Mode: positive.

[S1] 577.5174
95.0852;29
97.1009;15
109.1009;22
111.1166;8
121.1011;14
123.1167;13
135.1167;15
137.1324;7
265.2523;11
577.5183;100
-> Composition C37H69O4+; not identified further. Class: Glycerolipids. Eluted at 16.7 min.
Fragment ions: 95.0852 = C7H11+; 97.1009 = C7H13+; 109.1009 = C8H13+; 111.1166 = C8H15+; 121.1011 = C9H13+; 123.1167 = C9H15+; 135.1167 = C10H15+; 137.1324 = C10H17+; 265.2523 = C18H33O+; 577.5183 = C37H69O4+ (precursor)

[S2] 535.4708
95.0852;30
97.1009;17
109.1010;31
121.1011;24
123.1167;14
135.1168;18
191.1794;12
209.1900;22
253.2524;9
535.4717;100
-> Composition C34H63O4+; not identified further. Class: Glycerolipids. Eluted at 18.0 min.
Fragment ions: 95.0852 = C7H11+; 97.1009 = C7H13+; 109.1010 = C8H13+; 121.1011 = C9H13+; 123.1167 = C9H15+; 135.1168 = C10H15+; 191.1794 = C14H23+; 209.1900 = C14H25O+; 253.2524 = C17H33O+; 535.4717 = C34H63O4+ (precursor)

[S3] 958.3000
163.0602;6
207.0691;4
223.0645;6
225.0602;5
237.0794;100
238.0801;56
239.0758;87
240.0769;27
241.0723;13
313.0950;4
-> Unknown. Eluted at 22.5 min.

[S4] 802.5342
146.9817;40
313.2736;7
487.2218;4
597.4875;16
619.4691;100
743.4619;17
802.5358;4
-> Ion C44H78NNaO8P+, likely [M+Na]+ of C44H78NO8P; structure open. Class: Glycerophospholipids. Eluted at 17.3 min.
Fragment ions: 146.9817 = C2H5NaO4P+; 313.2736 = C19H37O3+; 487.2218 = C25H37NaO6P+; 597.4875 = C39H65O4+; 743.4619 = C41H69NaO8P+ (loss of C3H9N); 802.5358 = C44H78NNaO8P+ (precursor)

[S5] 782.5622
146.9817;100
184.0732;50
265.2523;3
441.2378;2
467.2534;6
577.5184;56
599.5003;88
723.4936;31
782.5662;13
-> [M+Na]+ of PC 34:1, C42H82NO8P. Eluted at 20.5 min.
Fragment ions: 146.9817 = C2H5NaO4P+; 467.2534 = C23H41NaO6P+; 577.5184 = C37H69O4+; 723.4936 = C39H73NaO8P+ (loss of C3H9N); 782.5662 = C42H82NNaO8P+ (precursor)

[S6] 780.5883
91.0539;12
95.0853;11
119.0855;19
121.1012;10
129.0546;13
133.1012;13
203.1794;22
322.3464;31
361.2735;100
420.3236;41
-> Composition C45H83NO7P+; not identified further. Class: Glycerophospholipids. Eluted at 23.1 min.
Fragment ions: 91.0539 = C7H7+; 95.0853 = C7H11+; 119.0855 = C9H11+; 121.1012 = C9H13+; 129.0546 = C6H9O3+; 133.1012 = C10H13+; 203.1794 = C15H23+; 322.3464 = C22H44N+; 361.2735 = C23H37O3+

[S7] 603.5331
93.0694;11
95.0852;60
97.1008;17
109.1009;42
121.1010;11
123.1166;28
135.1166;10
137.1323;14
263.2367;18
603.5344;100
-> Ion C39H71O4+, likely [M+H-H2O]+ of C39H72O5; structure open. Class: Glycerolipids. Eluted at 17.3 min.
Fragment ions: 93.0694 = C7H9+; 95.0852 = C7H11+; 97.1008 = C7H13+; 109.1009 = C8H13+; 121.1010 = C9H13+; 123.1166 = C9H15+; 135.1166 = C10H15+; 137.1323 = C10H17+; 263.2367 = C18H31O+; 603.5344 = C39H71O4+ (precursor)

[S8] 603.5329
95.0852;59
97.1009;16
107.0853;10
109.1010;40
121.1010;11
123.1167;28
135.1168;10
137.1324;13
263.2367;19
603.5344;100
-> Ion C39H71O4+, likely [M+H-H2O]+ of C39H72O5; structure open. Class: Glycerolipids. Eluted at 17.2 min.
Fragment ions: 95.0852 = C7H11+; 97.1009 = C7H13+; 107.0853 = C8H11+; 109.1010 = C8H13+; 121.1010 = C9H13+; 123.1167 = C9H15+; 135.1168 = C10H15+; 137.1324 = C10H17+; 263.2367 = C18H31O+; 603.5344 = C39H71O4+ (precursor)

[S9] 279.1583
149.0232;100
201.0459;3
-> Ion C16H23O4+, likely [M+H]+ of C16H22O4; structure open. Class: Benzene and substituted derivatives. Eluted at 16.4 min.
Fragment ions: 149.0232 = C8H5O3+
Chance of each structure for C16H22O4 [M+H]+: Dibutyl phthalate, CCCCOC(=O)c1ccccc1C(=O)OCCCC 0.30; Diisobutyl phthalate, CC(C)COC(=O)c1ccccc1C(=O)OCC(C)C 0.07; Octyl hydrogen phthalate, CCCCCCCCOC(=O)c1ccccc1C(=O)O 0.06; something else 0.57

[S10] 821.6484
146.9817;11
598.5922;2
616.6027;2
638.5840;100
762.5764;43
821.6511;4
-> Ion C46H91N2NaO6P+, likely [M+Na]+ of C46H91N2O6P; structure open. Class: Sphingolipids. Eluted at 22.8 min.
Fragment ions: 146.9817 = C2H5NaO4P+; 762.5764 = C43H82NNaO6P+ (loss of C3H9N); 821.6511 = C46H91N2NaO6P+ (precursor)

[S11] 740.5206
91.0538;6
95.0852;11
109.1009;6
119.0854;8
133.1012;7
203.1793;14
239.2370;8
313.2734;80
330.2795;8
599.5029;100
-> Composition C41H75NO8P+; not identified further. Class: Glycerophospholipids. Eluted at 19.2 min.
Fragment ions: 91.0538 = C7H7+; 95.0852 = C7H11+; 109.1009 = C8H13+; 119.0854 = C9H11+; 133.1012 = C10H13+; 203.1793 = C15H23+; 239.2370 = C16H31O+; 313.2734 = C19H37O3+; 330.2795 = C22H36NO+; 599.5029 = C39H67O4+

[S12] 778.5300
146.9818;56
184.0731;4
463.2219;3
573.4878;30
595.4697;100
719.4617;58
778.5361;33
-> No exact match. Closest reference: PC 34:1 ([M+Na]+ 782.5670), shifted by -4.0313 (-H4). So [M+Na]+ of C42H78NO8P. Probably four fewer hydrogens (two more double bonds or rings); the site is not known. Eluted at 17.6 min.
Fragment ions: 146.9818 = C2H5NaO4P+; 778.5361 = C42H78NNaO8P+ (precursor)

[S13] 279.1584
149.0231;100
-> Ion C16H23O4+, likely [M+H]+ of C16H22O4; structure open. Class: Benzene and substituted derivatives. Eluted at 17.3 min.
Fragment ions: 149.0231 = C8H5O3+
Chance of each structure for C16H22O4 [M+H]+: Dibutyl phthalate, CCCCOC(=O)c1ccccc1C(=O)OCCCC 0.29; Diisobutyl phthalate, CC(C)COC(=O)c1ccccc1C(=O)OCC(C)C 0.07; Octyl hydrogen phthalate, CCCCCCCCOC(=O)c1ccccc1C(=O)O 0.06; something else 0.58

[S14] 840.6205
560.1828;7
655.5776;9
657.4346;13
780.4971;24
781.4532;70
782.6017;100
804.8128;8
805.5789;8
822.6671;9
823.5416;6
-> Unassigned. Eluted at 17.6 min.

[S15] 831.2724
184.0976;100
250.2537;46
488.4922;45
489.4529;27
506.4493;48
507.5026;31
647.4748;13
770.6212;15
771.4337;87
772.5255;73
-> No confident match or formula. Eluted at 17.2 min.

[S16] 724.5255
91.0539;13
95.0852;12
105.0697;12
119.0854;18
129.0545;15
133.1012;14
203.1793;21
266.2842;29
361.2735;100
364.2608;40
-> Composition C41H75NO7P+; not identified further. Class: Glycerophospholipids. Eluted at 20.1 min.
Fragment ions: 91.0539 = C7H7+; 95.0852 = C7H11+; 105.0697 = C8H9+; 119.0854 = C9H11+; 129.0545 = C6H9O3+; 133.1012 = C10H13+; 203.1793 = C15H23+; 266.2842 = C18H36N+; 361.2735 = C23H37O3+; 364.2608 = C18H39NO4P+

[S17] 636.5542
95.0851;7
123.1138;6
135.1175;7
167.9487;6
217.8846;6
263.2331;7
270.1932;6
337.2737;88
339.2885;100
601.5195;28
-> Level 3: DG 18:1_18:2 | C39H70O5 | [M+NH4]+. Eluted at 22.5 min.
Fragment ions: 95.0851 = C7H11+; 135.1175 = C10H15+; 337.2737 = C21H37O3+; 339.2885 = C21H39O3+; 601.5195 = C39H69O4+ (loss of H2O + NH3)

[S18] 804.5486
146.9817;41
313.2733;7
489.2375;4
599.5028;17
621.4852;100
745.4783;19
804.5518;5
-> Ion C44H80NNaO8P+, likely [M+Na]+ of C44H80NO8P; structure open. Class: Glycerophospholipids. Eluted at 18.8 min.
Fragment ions: 146.9817 = C2H5NaO4P+; 313.2733 = C19H37O3+; 489.2375 = C25H39NaO6P+; 745.4783 = C41H71NaO8P+ (loss of C3H9N); 804.5518 = C44H80NNaO8P+ (precursor)

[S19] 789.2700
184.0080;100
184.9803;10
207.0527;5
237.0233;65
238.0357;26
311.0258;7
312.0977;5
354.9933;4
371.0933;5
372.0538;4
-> Unassigned. Eluted at 22.4 min.

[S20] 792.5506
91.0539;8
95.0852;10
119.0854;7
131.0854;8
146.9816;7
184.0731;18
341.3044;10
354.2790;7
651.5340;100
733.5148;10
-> Composition C45H79NO8P+; not identified further. Class: Glycerophospholipids. Eluted at 20.7 min.
Fragment ions: 91.0539 = C7H7+; 95.0852 = C7H11+; 119.0854 = C9H11+; 131.0854 = C10H11+; 184.0731 = C5H15NO4P+; 341.3044 = C21H41O3+; 354.2790 = C24H36NO+; 651.5340 = C43H71O4+; 733.5148 = C43H74O7P+ (loss of C2H5NO)

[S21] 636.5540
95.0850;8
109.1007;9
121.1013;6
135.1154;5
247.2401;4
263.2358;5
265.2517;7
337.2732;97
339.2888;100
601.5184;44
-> Level 3: DG 18:1_18:2 | C39H70O5 | [M+NH4]+. Eluted at 22.4 min.
Fragment ions: 95.0850 = C7H11+; 109.1007 = C8H13+; 121.1013 = C9H13+; 263.2358 = C18H31O+; 265.2517 = C18H33O+; 337.2732 = C21H37O3+; 339.2888 = C21H39O3+; 601.5184 = C39H69O4+ (loss of H2O + NH3)

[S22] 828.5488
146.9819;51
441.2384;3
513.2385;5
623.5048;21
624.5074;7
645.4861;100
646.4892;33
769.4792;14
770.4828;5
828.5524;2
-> Ion C46H80NNaO8P+, likely [M+Na]+ of C46H80NO8P; structure open. Class: Glycerophospholipids. Eluted at 18.1 min.
Fragment ions: 146.9819 = C2H5NaO4P+; 513.2385 = C27H39NaO6P+; 769.4792 = C43H71NaO8P+ (loss of C3H9N); 828.5524 = C46H80NNaO8P+ (precursor)

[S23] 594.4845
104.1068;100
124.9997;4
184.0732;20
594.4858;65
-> Composition C32H69NO6P+; not identified further. Class: Glycerophospholipids. Eluted at 17.2 min.
Fragment ions: 104.1068 = C5H14NO+; 184.0732 = C5H15NO4P+; 594.4858 = C32H69NO6P+ (precursor)

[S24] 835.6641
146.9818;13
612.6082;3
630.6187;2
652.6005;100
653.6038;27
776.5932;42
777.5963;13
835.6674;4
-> [M+Na]+ of SM 42:2;O2, C47H93N2O6P. Eluted at 23.1 min.
Fragment ions: 146.9818 = C2H5NaO4P+; 776.5932 = C44H84NNaO6P+ (loss of C3H9N); 835.6674 = C47H93N2NaO6P+ (precursor)

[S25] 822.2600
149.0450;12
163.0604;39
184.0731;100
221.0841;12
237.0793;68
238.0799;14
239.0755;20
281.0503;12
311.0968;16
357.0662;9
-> Not annotated. Eluted at 18.0 min.

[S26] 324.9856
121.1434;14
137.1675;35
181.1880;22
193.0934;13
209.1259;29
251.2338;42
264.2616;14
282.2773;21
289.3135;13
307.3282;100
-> Not annotated. Eluted at 16.3 min.

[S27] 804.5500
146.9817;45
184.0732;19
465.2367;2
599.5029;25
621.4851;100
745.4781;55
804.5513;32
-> Ion C44H80NNaO8P+, likely [M+Na]+ of C44H80NO8P; structure open. Class: Glycerophospholipids. Eluted at 17.7 min.
Fragment ions: 146.9817 = C2H5NaO4P+; 599.5029 = C39H67O4+; 745.4781 = C41H71NaO8P+ (loss of C3H9N); 804.5513 = C44H80NNaO8P+ (precursor)

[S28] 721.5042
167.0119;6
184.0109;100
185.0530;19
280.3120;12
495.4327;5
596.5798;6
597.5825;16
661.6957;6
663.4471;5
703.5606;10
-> No confident match or formula. Eluted at 21.1 min.

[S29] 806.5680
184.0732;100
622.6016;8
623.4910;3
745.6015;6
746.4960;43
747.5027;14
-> PC 38:6, C46H80NO8P, [M+H]+; phosphatidylcholine by its class-specific fragments. Sum composition; the individual chains are not resolved. Eluted at 17.8 min.
Fragment ions: 184.0732 = C5H15NO4P+

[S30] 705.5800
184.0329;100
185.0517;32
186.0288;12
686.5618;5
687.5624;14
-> No annotation. Eluted at 18.3 min.

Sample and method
Species: Homo sapiens
MS platform: LTQ Velos ETD
Preparation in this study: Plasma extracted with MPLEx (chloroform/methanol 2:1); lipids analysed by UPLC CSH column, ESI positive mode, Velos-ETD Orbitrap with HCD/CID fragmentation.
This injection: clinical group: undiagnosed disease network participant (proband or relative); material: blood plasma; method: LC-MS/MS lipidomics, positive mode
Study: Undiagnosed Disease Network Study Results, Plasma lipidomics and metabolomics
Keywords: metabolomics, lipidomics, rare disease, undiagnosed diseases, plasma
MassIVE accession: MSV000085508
